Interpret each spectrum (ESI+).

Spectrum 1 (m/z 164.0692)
	91.0530|128 <C7H7+>
	117.0564|55
	118.0637|67 <C8H8N+>
	128.0487|747 <C9H6N+>
	146.0593|1000 <C9H8NO+>
	147.0622|88
Result: Ion C9H10NO2+, likely [M+H]+ of C9H9NO2; structure open. (p = 1.00). Elutes at 212 s.
Possible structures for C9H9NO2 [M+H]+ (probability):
  0.35 3-hydroxy-3-methyloxindole, CC1(O)C(=O)Nc2ccccc21
  0.05 2,3-dihydroindole-1-carboxylic acid, O=C(O)N1CCc2ccccc21
  0.04 4-methyl-1,4-dihydro-3,1-benzoxazin-2-one, CC1OC(=O)Nc2ccccc21
  0.56 other

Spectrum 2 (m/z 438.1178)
	110.0223|48 <C5H4NO2+>
	115.0856|213 <C5H11N2O+>
	139.0385|73 <C7H7O3+>
	143.0807|192 <C6H11N2O2+>
	152.0699|101 <C8H10NO2+>
	175.0726|98
	193.0827|750 <C9H11N3O2+•>
	194.0843|102
	245.1269|69 <C14H17N2O2+>
	267.1097|289
	278.0346|133 <C11H14Cl2NO3+>
	296.0447|1000 <C11H16Cl2NO4+>
	297.0475|124
	298.0421|338
	306.0288|61 <C12H14Cl2NO4+>
	367.0829|229 <C17H19Cl2N3O2+•>
	369.0806|92
	420.1100|68
	438.1197|585 <C17H26Cl2N3O6+ precursor>
Result: Ion C17H26Cl2N3O6+, likely [M+H]+ of C17H25Cl2N3O6; structure open. Class: Carboxylic acids and derivatives. (p = 0.93). Elutes at 258 s.
Possible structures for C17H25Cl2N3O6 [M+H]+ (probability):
  0.30 Bactobolin D, CC(N)C(=O)NC(C)C(=O)NC1C2CC(O)CC(O)=C2C(=O)OC1(C)C(Cl)Cl
  0.70 other

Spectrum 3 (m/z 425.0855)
	86.0593|317 <C4H8NO+>
	104.0253|139 <C4H7ClN+>
	114.0540|312 <C5H8NO2+>
	137.0222|42 <C7H5O3+>
	140.0020|41 <C4H8Cl2N+>
	150.0543|45 <C8H8NO2+>
	155.0331|45 <C7H7O4+>
	240.0425|43 <C11H11ClNO3+>
	276.0177|127 <C11H12Cl2NO3+>
	294.0285|268 <C11H14Cl2NO4+>
	296.0259|92 <C7H16Cl2NO7+>
	312.0392|1000 <C11H16Cl2NO5+>
	313.0424|107
	314.0362|323
	383.0764|84 <C14H21Cl2N2O6+>
	407.0762|177 <C16H21Cl2N2O6+>
	409.0748|64
	425.0865|267 <C16H23Cl2N2O7+ precursor>
Result: The ion is C16H23Cl2N2O7+. (p = 0.99). Elutes at 272 s.

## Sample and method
Organism: Burkholderia
Acquired on: impact
Time: 48 h
Medium: LB
Strain: Burkholderia thailandensis E264
Extract: ethyl acetate
Project: Burkholderia trimethoprim LB
